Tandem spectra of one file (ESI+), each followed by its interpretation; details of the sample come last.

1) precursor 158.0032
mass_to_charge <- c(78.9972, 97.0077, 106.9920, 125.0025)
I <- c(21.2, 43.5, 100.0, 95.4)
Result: Unknown. Retention time: 149 s.

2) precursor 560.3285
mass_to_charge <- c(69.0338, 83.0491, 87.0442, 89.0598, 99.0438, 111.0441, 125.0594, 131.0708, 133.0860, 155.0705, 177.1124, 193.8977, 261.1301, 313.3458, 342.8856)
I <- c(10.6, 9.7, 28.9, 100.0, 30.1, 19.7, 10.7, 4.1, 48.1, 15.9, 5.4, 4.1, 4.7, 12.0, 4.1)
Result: Ion C24H50NO13+, likely [M+NH4]+ of C24H46O13; structure open. (p = 0.96). Retention time: 149 s.

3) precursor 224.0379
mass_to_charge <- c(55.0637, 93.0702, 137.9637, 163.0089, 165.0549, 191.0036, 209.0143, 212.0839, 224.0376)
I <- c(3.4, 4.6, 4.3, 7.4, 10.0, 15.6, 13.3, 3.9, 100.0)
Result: Main product ions: 165.0549 C9H9O3+, 93.0702 C7H9+. Ion C10H10NO3S+, likely [M+H]+ of C10H9NO3S; structure open. (p = 0.89). Retention time: 150 s.
Ranked candidates for C10H9NO3S [M+H]+: COc1ccc2c(c1OC)C(=O)NC2=S (in silico), p=15%; none of these, p=85%

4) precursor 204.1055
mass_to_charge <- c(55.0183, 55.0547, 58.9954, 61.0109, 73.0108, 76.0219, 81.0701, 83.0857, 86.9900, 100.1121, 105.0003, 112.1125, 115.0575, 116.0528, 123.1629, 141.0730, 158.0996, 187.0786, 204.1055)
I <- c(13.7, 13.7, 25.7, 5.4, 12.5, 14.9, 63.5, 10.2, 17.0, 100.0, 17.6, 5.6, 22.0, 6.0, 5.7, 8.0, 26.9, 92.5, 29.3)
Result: Ion C9H18NO2S+, likely [M+H]+ of C9H17NO2S; structure open. (p = 1.00). Retention time: 152 s.
Ranked candidates for C9H17NO2S [M+H]+: 2-pentyl-1,3-thiazolidine-4-carboxylic acid, CCCCCC1NC(C(=O)O)CS1, p=27%; 2-pentan-2-yl-1,3-thiazolidine-4-carboxylic acid, CCCC(C)C1NC(C(=O)O)CS1, p=12%; CC(C)CCC1NC(C(=O)O)CS1 (in silico), p=4%; CCC(C)CC1NC(C(=O)O)CS1 (in silico), p=3%; none of these, p=54%

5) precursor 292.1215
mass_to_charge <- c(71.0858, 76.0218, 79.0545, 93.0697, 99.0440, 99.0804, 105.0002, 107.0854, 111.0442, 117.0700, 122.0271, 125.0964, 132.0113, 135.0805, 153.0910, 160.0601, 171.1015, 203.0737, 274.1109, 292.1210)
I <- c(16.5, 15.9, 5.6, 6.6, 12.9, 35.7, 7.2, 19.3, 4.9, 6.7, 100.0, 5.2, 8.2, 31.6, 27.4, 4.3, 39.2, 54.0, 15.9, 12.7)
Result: Peaks explained: 203.0737 C9H15O3S+, 171.1015 C9H15O3+, 122.0271 C3H8NO2S+, 99.0804 C6H11O+. Ion C12H22NO5S+, likely [M+H]+ of C12H21NO5S; structure open. (p = 0.98). Retention time: 152 s.

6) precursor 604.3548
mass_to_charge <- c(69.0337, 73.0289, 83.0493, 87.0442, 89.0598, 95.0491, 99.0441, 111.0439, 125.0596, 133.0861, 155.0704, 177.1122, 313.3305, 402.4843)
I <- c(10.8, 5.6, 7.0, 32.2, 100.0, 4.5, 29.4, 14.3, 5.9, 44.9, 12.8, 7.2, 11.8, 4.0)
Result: Ion C26H54NO14+, likely [M+NH4]+ of C26H50O14; structure open. (p = 0.92). Retention time: 154 s.
Ranked candidates for C26H50O14 [M+NH4]+: OCCOCCOCCOCCOCCOC1COC2C(OCCOCCOCCOCCOCCO)COC12 (in silico), p=11%; OCCOCCOCCOCCOCCOCCOC1COC2C(OCCOCCOCCOCCO)COC12 (in silico), p=4%; none of these, p=85%

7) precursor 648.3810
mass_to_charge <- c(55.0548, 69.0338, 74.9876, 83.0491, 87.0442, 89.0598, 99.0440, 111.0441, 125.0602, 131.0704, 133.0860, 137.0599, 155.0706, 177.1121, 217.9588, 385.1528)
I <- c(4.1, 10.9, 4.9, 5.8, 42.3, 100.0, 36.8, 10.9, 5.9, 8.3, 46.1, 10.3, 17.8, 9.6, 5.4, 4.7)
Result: Fragments: 155.0706 C8H11O3+, 133.0860 C6H13O3+, 111.0441 C6H7O2+, 99.0440 C5H7O2+, 89.0598 C4H9O2+, 87.0442 C4H7O2+. Ion C28H58NO15+, likely [M+NH4]+ of C28H54O15; structure open. (p = 0.94). Retention time: 158 s.
Ranked candidates for C28H54O15 [M+NH4]+: OCCOCCOCCOCCOCCOCCOC1COC2C(OCCOCCOCCOCCOCCO)COC12 (in silico), p=14%; none of these, p=86%

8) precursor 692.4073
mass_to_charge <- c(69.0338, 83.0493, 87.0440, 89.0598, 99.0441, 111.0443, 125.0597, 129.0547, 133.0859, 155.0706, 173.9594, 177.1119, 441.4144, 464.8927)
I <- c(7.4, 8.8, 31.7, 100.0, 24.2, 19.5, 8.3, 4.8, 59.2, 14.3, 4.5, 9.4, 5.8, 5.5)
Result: Fragment formulas: 133.0859 C6H13O3+, 89.0598 C4H9O2+, 87.0440 C4H7O2+. Ion C30H62NO16+, likely [M+NH4]+ of C30H58O16; structure open. (p = 0.95). Retention time: 161 s.

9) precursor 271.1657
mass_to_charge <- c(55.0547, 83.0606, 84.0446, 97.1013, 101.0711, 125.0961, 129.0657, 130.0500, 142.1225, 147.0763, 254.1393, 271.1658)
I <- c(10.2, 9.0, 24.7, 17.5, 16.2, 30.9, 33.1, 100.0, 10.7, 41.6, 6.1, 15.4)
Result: Fragment formulas: 147.0763 C5H11N2O3+, 130.0500 C5H8NO3+, 129.0657 C5H9N2O2+, 125.0961 C8H13O+, 97.1013 C7H13+, 84.0446 C4H6NO+. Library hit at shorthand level: FA 8:1 amide of glutamine | C13H22N2O4 | [M+H]+. Class: N-acyl amide. Retention time: 168 s.

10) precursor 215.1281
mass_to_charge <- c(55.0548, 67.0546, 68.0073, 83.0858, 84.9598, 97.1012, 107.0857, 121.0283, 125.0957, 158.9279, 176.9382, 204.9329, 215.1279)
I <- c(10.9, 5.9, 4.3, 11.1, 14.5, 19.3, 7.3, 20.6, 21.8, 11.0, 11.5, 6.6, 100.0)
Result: Peaks explained: 125.0957 C8H13O+, 97.1012 C7H13+, 83.0858 C6H11+. Composition C11H19O4+; not identified further. (p = 0.98). Retention time: 176 s.
Ranked candidates: Ethylene azelate, O=C1CCCCCCCC(=O)OCCO1 as [M+H]+, p=30%; 9-(2-hydroxyethoxy)-9-oxononanoic acid, O=C(O)CCCCCCCC(=O)OCCO as [M+H-H2O]+ (in silico), p=5%; none of these, p=65%

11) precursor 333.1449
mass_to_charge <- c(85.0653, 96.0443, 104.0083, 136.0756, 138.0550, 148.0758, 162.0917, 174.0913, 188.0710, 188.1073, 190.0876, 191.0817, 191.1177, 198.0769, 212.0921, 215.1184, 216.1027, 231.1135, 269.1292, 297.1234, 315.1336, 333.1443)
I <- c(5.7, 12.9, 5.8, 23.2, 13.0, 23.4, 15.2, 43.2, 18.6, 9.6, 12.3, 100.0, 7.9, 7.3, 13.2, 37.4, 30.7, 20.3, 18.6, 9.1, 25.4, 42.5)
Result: Ion C17H21N2O5+, likely [M+H]+ of C17H20N2O5; structure open. (p = 0.85). Retention time: 180 s.

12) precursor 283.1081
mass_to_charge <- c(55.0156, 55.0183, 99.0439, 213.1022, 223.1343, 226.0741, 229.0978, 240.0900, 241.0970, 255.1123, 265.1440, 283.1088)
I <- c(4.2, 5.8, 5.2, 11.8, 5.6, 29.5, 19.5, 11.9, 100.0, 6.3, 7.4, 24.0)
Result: Composition C16H15N2O3+; not identified further. This ion alone may not settle the call. (p = 0.95). Retention time: 184 s.

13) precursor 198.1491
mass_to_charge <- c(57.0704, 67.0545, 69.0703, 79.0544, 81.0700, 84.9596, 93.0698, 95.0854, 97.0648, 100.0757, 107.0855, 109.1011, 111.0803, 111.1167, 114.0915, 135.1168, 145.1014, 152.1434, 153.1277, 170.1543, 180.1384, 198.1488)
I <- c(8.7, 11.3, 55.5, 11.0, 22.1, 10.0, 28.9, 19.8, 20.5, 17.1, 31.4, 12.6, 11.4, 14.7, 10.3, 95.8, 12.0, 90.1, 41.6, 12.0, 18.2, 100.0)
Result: Fragments: 152.1434 C10H18N+, 135.1168 C10H15+. Composition C11H20NO2+; not identified further. (p = 1.00). Retention time: 184 s.

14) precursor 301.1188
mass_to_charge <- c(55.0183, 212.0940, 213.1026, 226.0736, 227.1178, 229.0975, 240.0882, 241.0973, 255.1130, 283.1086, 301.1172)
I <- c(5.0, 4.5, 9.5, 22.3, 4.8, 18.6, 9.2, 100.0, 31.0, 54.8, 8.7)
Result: Main product ions: 283.1086 C16H15N2O3+, 255.1130 C15H15N2O2+, 241.0973 C14H13N2O2+, 229.0975 C13H13N2O2+, 213.1026 C13H13N2O+, 55.0183 C3H3O+. Ion C16H17N2O4+, likely [M+H]+ of C16H16N2O4; structure open. (p = 0.92). Retention time: 185 s.
Ranked candidates for C16H16N2O4 [M+H]+: C=CC1=C(C)C(=CC2=NC(=O)C(CCC(=O)O)=C2C)NC1=O, p=16%; none of these, p=84%

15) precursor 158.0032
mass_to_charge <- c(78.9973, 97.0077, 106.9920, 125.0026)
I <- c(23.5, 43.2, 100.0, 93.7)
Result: Unknown. Retention time: 186 s.

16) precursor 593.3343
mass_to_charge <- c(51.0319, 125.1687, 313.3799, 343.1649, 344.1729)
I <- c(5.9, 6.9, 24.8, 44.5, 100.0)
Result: Composition C33H45N4O6+; not identified further. (p = 0.92). Retention time: 194 s.
Ranked candidates for C33H44N4O6 [M+H]+: Urobilinogen, CCC1=C(C)C(Cc2[nH]c(Cc3[nH]c(CC4NC(=O)C(C)=C4CC)c(C)c3CCC(=O)O)c(CCC(=O)O)c2C)NC1=O, p=30%; CCCC(C)C(=O)NC=Cc1[nH]c(C=c2[nH]c(=Cc3[nH]c(O)c(CC)c3C)c(C)c2CCC(=O)O)c(CCC(=O)O)c1C, p=5%; CCC=C(C)C(Cc1[nH]c(C=C2N=C(CC3NC(=O)C(C)=C3CC)C(C)=C2CCC(=O)O)c(CCC(=O)O)c1C)NC=O, p=4%; none of these, p=61%

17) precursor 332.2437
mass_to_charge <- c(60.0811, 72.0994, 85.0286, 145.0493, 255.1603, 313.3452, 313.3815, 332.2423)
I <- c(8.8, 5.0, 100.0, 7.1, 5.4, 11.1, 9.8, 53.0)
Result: Main product ions: 145.0493 C6H9O4+, 85.0286 C4H5O2+, 60.0811 C3H10N+. Fragments are those of a acylcarnitine. Mass fits CAR 10:0;O, C17H33NO5, as [M+H]+. Retention time: 198 s.

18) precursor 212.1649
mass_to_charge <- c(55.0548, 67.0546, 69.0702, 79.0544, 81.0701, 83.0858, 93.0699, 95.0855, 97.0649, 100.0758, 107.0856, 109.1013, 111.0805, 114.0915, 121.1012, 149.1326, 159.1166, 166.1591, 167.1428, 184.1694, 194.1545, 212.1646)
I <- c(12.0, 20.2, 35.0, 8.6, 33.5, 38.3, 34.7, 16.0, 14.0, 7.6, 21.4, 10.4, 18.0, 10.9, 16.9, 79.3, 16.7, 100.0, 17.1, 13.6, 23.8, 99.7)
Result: Fragments: 166.1591 C11H20N+, 149.1326 C11H17+, 83.0858 C6H11+, 69.0702 C5H9+. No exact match. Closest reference: Dodecanedioic acid, O=C(O)CCCCCCCCCCC(=O)O ([M+H-H2O]+ 213.1485), shifted by -0.9840 (+HN -O). Ion formula C12H22NO2+. Treat the relationship as a lead only. Retention time: 202 s.

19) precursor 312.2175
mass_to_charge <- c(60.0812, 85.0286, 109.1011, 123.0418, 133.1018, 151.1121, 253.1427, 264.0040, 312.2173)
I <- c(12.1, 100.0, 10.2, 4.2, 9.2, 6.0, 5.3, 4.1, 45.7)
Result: Peaks explained: 253.1427 C14H21O4+, 151.1121 C10H15O+, 133.1018 C10H13+, 109.1011 C8H13+, 85.0286 C4H5O2+, 60.0812 C3H10N+. Lipid: CAR 10:2 (C17H29NO4, [M+H]+). Retention time: 202 s.

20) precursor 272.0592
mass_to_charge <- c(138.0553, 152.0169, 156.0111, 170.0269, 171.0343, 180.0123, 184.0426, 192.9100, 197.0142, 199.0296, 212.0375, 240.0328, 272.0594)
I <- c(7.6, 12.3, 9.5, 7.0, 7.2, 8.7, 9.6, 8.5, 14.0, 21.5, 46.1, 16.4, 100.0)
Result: Assigned ions: 240.0328 C10H10NO4S+, 212.0375 C9H10NO3S+, 184.0426 C8H10NO2S+, 180.0123 C8H6NO2S+, 156.0111 C6H6NO2S+, 152.0169 C7H6NOS+. Ion C11H14NO5S+, likely [M+H]+ of C11H13NO5S; structure open. (p = 0.94). Retention time: 209 s.

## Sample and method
Source: Homo sapiens
Acquired on: Q Exactive
Clinical group: osteoarthritis
Material: plasma
Study: 05122022 Osteoarthritis plasma
